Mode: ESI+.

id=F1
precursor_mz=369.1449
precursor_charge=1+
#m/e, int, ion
188.0710, 100.0, C11H10NO2+ (C9H11NO3 lost)
159.0918, 43.0, C10H11N2+
205.0975, 27.2, C11H13N2O2+ (C9H8O3 lost)
123.0443, 23.6, C7H7O2+
146.0603, 15.0, C9H8NO+
189.0744, 10.4, 
323.1394, 10.1, C19H19N2O3+ (CH2O2 lost)
130.0654, 6.0, C9H8N+
160.0953, 5.7, 
206.1009, 3.6, 
Result: Level 3: related to the [M+H]+ ion of a known compound, O=C(CCc1ccccc1)NC(Cc1c[nH]c2ccccc12)C(=O)O, with +O2 (+31.9898 Da). So [M+H]+ of C20H20N2O5. Likely change: two more oxygens. Treat the relationship as a lead only. It comes off at 3.2 min.

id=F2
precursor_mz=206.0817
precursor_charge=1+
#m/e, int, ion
160.0759, 100.0, C10H10NO+ (CH2O2 lost)
118.0654, 95.4, C8H8N+ (C3H4O3 lost)
188.0710, 89.5, C11H10NO2+ (H2O lost)
84.9599, 71.2, 
146.0604, 67.6, C9H8NO+ (C2H4O2 lost)
130.0655, 63.9, C9H8N+ (C2H4O3 lost)
206.0815, 60.4, precursor
170.0602, 40.3, C11H8NO+ (2 H2O lost)
73.0650, 32.8, 
143.9970, 28.3, 
Result: Formula C11H11NO3, ion [M+H]+. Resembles Indolelactic acid (C(O)(Cc1c[nH]c2ccccc12)C(=O)O) but not peak for peak; possibly an isomer. It comes off at 2.8 min.

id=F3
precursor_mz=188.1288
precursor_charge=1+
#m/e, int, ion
86.0965, 100.0, C5H12N+ (C4H6O3 lost)
132.1023, 33.9, C6H14NO2+ (C3H4O lost)
142.1230, 10.5, C8H16NO+ (CH2O2 lost)
57.0340, 8.7, C3H5O+ (C6H13NO2 lost)
87.0999, 7.0, 
146.0604, 4.4, 
72.0811, 4.0, C4H10N+ (C5H8O3 lost)
133.1056, 3.1, 
143.1263, 2.6, 
84.0446, 2.2, 
Result: Ion C9H18NO3+, likely [M+H]+ of C9H17NO3; structure open. Estimated probability 0.97. It comes off at 2.8 min.
Ranked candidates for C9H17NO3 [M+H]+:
  4-methyl-2-(propanoylamino)pentanoic acid, CCC(=O)NC(CC(C)C)C(=O)O (0.21)
  other (0.79)

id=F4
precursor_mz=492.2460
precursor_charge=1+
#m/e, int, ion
306.1450, 100.0, C15H20N3O4+ (C8H14N2O3 lost)
159.1129, 92.4, C7H15N2O2+
188.0712, 60.2, C11H10NO2+
205.0977, 56.9, C11H13N2O2+
187.1082, 55.6, C8H15N2O3+
74.0603, 34.9, C3H8NO+
72.0810, 29.3, C4H10N+
288.1555, 18.8, C12H22N3O5+
307.1482, 16.1, 
189.0743, 13.5, 
Result: Ion C23H34N5O7+, likely [M+H]+ of C23H33N5O7; structure open. Estimated probability 0.98. It comes off at 2.6 min.
Ranked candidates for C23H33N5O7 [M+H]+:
  CC(C)C(NC(=O)C(N)CO)C(=O)NC(C(=O)NC(Cc1c[nH]c2ccccc12)C(=O)O)C(C)O (in silico) (0.21)
  other (0.79)

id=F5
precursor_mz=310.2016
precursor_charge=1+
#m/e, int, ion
85.0286, 100.0, C4H5O2+
310.2016, 72.6, precursor
167.1069, 59.3, C10H15O2+ (C7H13NO2 lost)
251.1278, 40.0, C14H19O4+ (C3H9N lost)
149.0966, 18.5, C10H13O+ (C7H15NO3 lost)
121.1015, 10.6, C9H13+ (C8H15NO4 lost)
293.1379, 5.2, 
267.2644, 4.8, 
252.1301, 4.6, 
147.1073, 4.0, 
Result: The ion is C17H28NO4+. Estimated probability 1.00. It comes off at 3.2 min.

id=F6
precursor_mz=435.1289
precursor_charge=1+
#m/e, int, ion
81.0337, 100.0, C5H5O+
243.0652, 69.1, C14H11O4+ (C7H12O6 lost)
193.0501, 31.5, C10H9O4+
201.0550, 22.2, C12H9O3+
244.0688, 17.7, 
175.0394, 17.4, C10H7O3+
149.0236, 17.3, C8H5O3+
90.9768, 10.9, 
120.0811, 9.9, 
82.0370, 8.1, 
Result: The ion is C21H23O10+. Estimated probability 0.93. It comes off at 3.3 min.

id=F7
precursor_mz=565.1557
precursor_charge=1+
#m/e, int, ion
313.0708, 100.0, C17H13O6+
433.1135, 54.6, C21H21O10+ (C5H8O4 lost)
415.1021, 31.6, C21H19O9+ (C5H10O5 lost)
283.0597, 20.3, C16H11O5+
337.0717, 18.4, C19H13O6+
314.0747, 16.5, 
434.1183, 14.6, 
397.0934, 12.7, C21H17O8+ (C5H12O6 lost)
367.0825, 11.2, C20H15O7+ (C6H14O7 lost)
89.0600, 11.0, C4H9O2+
Result: Ion C26H29O14+, likely [M+H]+ of C26H28O14; structure open. Estimated probability 0.95. It comes off at 2.7 min.
Ranked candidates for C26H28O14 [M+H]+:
  O=c1cc(-c2ccc(O)cc2)oc2c(C3OC(CO)C(O)C(O)C3OC3OCC(O)C(O)C3O)c(O)cc(O)c12 (0.34)
  Isovitexin 2''-O-arabinoside, O=c1cc(-c2ccc(O)cc2)oc2cc(O)c(C3OC(CO)C(O)C(O)C3OC3OCC(O)C(O)C3O)c(O)c12 (0.13)
  other (0.53)

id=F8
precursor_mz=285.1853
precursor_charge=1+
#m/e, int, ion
285.1850, 100.0, precursor
239.1795, 71.2, C18H23+ (CH2O2 lost)
107.0858, 37.4, C8H11+ (C11H14O2 lost)
183.1172, 30.3, C14H15+ (C5H10O2 lost)
229.1224, 27.1, C15H17O2+ (C4H8 lost)
145.1014, 21.7, C11H13+ (C8H12O2 lost)
267.1743, 21.7, C19H23O+ (H2O lost)
93.0699, 16.9, C7H9+ (C12H16O2 lost)
197.1330, 16.7, C15H17+ (C4H8O2 lost)
211.1484, 15.7, C16H19+ (C3H6O2 lost)
Result: The ion is C19H25O2+. Estimated probability 1.00. It comes off at 3.1 min.

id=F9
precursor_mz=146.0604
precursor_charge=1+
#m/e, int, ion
118.0653, 100.0, C8H8N+ (CO lost)
100.1122, 65.3, 
146.0604, 60.4, precursor
123.9646, 22.2, 
122.0195, 9.2, 
101.1155, 9.0, 
72.0810, 8.1, 
119.0687, 7.0, 
58.0656, 6.8, 
86.0966, 5.8, 
Result: The ion is C9H8NO+. Estimated probability 1.00. It comes off at 2.9 min.

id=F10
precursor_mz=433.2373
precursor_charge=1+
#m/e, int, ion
85.0286, 100.0, C4H5O2+
433.2373, 59.2, precursor
144.1023, 26.4, C7H14NO2+
253.1436, 25.8, C14H21O4+ (C6H16N2O2S lost)
130.0867, 23.9, C6H12NO2+
86.0966, 17.9, C5H12N+
72.0811, 15.5, C4H10N+
81.0337, 15.3, C5H5O+
151.1118, 14.2, C10H15O+
60.0813, 13.7, C3H10N+
Result: Ion C20H37N2O6S+, likely [M+H]+ of C20H36N2O6S; structure open. Estimated probability 0.91. It comes off at 2.8 min.
Ranked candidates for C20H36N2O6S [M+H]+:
  CCCCCC=CC(CC(=O)OC(CC(=O)[O-])C[N+](C)(C)C)SCC(N)C(=O)O (in silico) (0.14)
  CCCCCC=CC(CC(=O)OC(CCC(=O)[O-])[N+](C)(C)C)SCC(N)C(=O)O (in silico) (0.03)
  other (0.83)

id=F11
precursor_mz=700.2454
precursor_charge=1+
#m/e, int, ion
126.0553, 100.0, C6H8NO2+
204.0871, 81.7, C8H14NO5+
186.0764, 49.7, C8H12NO4+
138.0554, 46.9, C7H8NO2+
144.0658, 46.8, C6H10NO3+
84.0445, 31.5, C4H6NO+
168.0661, 16.6, C8H10NO3+
321.1335, 15.0, C17H21O6+
207.0655, 11.8, C11H11O4+
60.0449, 9.5, C2H6NO+
Result: The ion is C31H42NO17+. Estimated probability 0.94. It comes off at 3.2 min.

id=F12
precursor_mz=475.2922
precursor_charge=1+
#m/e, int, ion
229.1548, 100.0, C11H21N2O3+
70.0655, 73.0, C4H8N+
120.0811, 18.5, C8H10N+
72.0811, 11.4, C4H10N+
230.1584, 10.1, 
219.1493, 6.7, C13H19N2O+
247.1439, 3.2, 
71.0688, 2.8, 
376.2232, 2.3, 
Result: The ion is C25H39N4O5+. Estimated probability 1.00. It comes off at 3.1 min.

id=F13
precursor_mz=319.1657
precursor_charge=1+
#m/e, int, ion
207.0656, 100.0, C11H11O4+ (C6H12N2 lost)
166.0865, 57.4, C9H12NO2+ (C8H11NO2 lost)
148.0760, 53.8, C9H10NO+ (C8H13NO3 lost)
194.0818, 26.6, C10H12NO3+ (C7H11NO lost)
273.1599, 17.8, C16H21N2O2+ (CH2O2 lost)
275.1276, 11.2, C16H19O4+ (CH4N2 lost)
301.1552, 9.5, C17H21N2O3+ (H2O lost)
167.0900, 5.8, 
195.0657, 5.1, C10H11O4+ (C7H12N2 lost)
285.1126, 5.0, 
Result: Ion C17H23N2O4+, likely [M+H]+ of C17H22N2O4; structure open. Estimated probability 0.82. It comes off at 3.2 min.
Ranked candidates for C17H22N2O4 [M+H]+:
  CCc1c(Cc2[nH]c(C(=O)O)c(C)c2CC)[nH]c(C(=O)O)c1C (0.25)
  CCc1c(Cc2[nH]c(C(=O)O)c(CC)c2C)[nH]c(C(=O)O)c1C (0.05)
  other (0.70)

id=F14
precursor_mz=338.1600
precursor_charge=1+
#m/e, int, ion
207.0656, 100.0, C11H11O4+ (*Cc1c(O)c2c(c(C)c1OC)COC2=O)
321.1333, 38.2, C17H21O6+ (NH3 lost)
275.1283, 13.9, C16H19O4+ (*CCC(C)=CCc1c(O)c2c(c(C)c1OC)COC2=O)
322.1378, 12.1, 
208.0686, 10.8, 
195.0659, 4.8, C10H11O4+ (*c1c(O)c2c(c(C)c1OC)COC2=O)
285.1124, 3.7, C17H17O4+ (2 H2O + NH3 lost)
177.0552, 3.3, C10H9O3+ (C7H15NO3 lost)
303.1233, 3.0, C17H19O5+ (H2O + NH3 lost)
159.0444, 2.9, C10H7O2+ (C7H17NO4 lost)
Result: C17H20O6, seen as [M+NH4]+. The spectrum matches mycophenolic acid, COc1c(C)c2c(c(O)c1CC=C(C)CCC(=O)O)C(=O)OC2 (MSI level 2). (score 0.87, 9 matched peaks). It comes off at 3.2 min.

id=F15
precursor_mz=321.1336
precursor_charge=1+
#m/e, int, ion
207.0655, 100.0, C11H11O4+ (*Cc1c(O)c2c(c(C)c1OC)COC2=O)
321.1334, 21.1, precursor
208.0689, 12.8, 
275.1279, 12.4, C16H19O4+ (CH2O2 lost)
195.0657, 5.4, C10H11O4+ (*c1c(O)c2c(c(C)c1OC)COC2=O)
177.0550, 4.2, C10H9O3+ (C7H12O3 lost)
303.1229, 3.9, C17H19O5+ (H2O lost)
285.1122, 3.2, C17H17O4+ (2 H2O lost)
276.1314, 2.7, 
159.0441, 2.3, C10H7O2+ (C7H14O4 lost)
Result: Putatively mycophenolic acid (C17H20O6, [M+H]+): c1(CC=C(C)CCC(=O)O)c(O)c2c(c(C)c1OC)COC2=O. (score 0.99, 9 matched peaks) May be an in-source fragment of F14. It comes off at 3.2 min.

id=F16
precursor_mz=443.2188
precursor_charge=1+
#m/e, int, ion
177.0550, 100.0, C10H9O3+
267.1708, 30.2, C14H23N2O3+ (C10H8O3 lost)
145.0286, 27.1, C9H5O2+
178.0583, 13.9, 
302.2447, 8.6, 
72.0810, 8.5, C4H10N+
321.3177, 7.7, 
230.2212, 7.6, 
90.9767, 7.4, 
185.7999, 6.9, 
Result: The ion is C24H31N2O6+. Estimated probability 0.98. It comes off at 3.3 min.

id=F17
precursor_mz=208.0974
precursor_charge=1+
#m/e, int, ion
120.0811, 100.0, C8H10N+ (C3H4O3 lost)
166.0865, 24.8, C9H12NO2+ (C2H2O lost)
84.9598, 13.4, 
162.0915, 12.6, C10H12NO+ (CH2O2 lost)
121.0845, 10.8, 
143.9972, 6.1, 
120.0447, 4.2, 
167.0902, 3.0, 
125.9866, 3.0, 
102.9705, 2.7, 
Result: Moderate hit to N-acetylphenylalanine, CC(=O)NC(Cc1ccccc1)C(=O)O; C11H13NO3 as [M+H]+. The formula is firmer than the structure. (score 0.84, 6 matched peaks). It comes off at 2.6 min.

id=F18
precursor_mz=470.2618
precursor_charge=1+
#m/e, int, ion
101.0711, 100.0, C4H9N2O+
183.1132, 67.0, C9H15N2O2+
84.0445, 46.7, C4H6NO+
339.1667, 37.2, C15H23N4O5+ (C6H13NO2 lost)
242.1501, 34.5, C11H20N3O3+
243.1346, 29.2, C11H19N2O4+
86.0966, 23.4, C5H12N+
211.1080, 20.5, C10H15N2O3+
132.1023, 20.3, C6H14NO2+
197.1291, 19.8, C10H17N2O2+
Result: Ion C21H36N5O7+, likely [M+H]+ of C21H35N5O7; structure open. Estimated probability 0.95. It comes off at 2.8 min.

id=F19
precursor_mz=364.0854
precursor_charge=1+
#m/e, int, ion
140.0168, 100.0, C6H6NOS+
182.0273, 47.3, C8H8NO2S+ (C9H10O4 lost)
165.0549, 32.5, C9H9O3+ (C8H9NO3S lost)
141.0202, 6.2, 
183.0310, 4.3, 
152.0708, 4.1, C8H10NO2+
142.0127, 3.0, 
166.0585, 2.7, 
108.0445, 2.1, 
Result: Ion C17H18NO6S+, likely [M+H]+ of C17H17NO6S; structure open. Estimated probability 0.96. It comes off at 2.7 min.

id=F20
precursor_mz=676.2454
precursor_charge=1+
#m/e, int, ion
207.0655, 100.0, C11H11O4+
321.1334, 71.3, C17H21O6+
275.1279, 19.3, C16H19O4+
322.1368, 15.7, 
208.0689, 12.8, 
195.0658, 6.3, C10H11O4+
303.1229, 6.2, C17H19O5+
285.1122, 3.9, 
276.1317, 3.7, 
Result: Ion C29H42NO17+, likely [M+NH4]+ of C29H38O17; structure open. Estimated probability 0.99. It comes off at 3.2 min.

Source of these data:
Organism: Homo sapiens
Acquired on: Q Exactive
Preparation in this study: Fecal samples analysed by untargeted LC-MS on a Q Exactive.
Clinical group: inflammatory bowel disease
Material: feces
Data set: IBD Stool Samples Metabolomics
Accession: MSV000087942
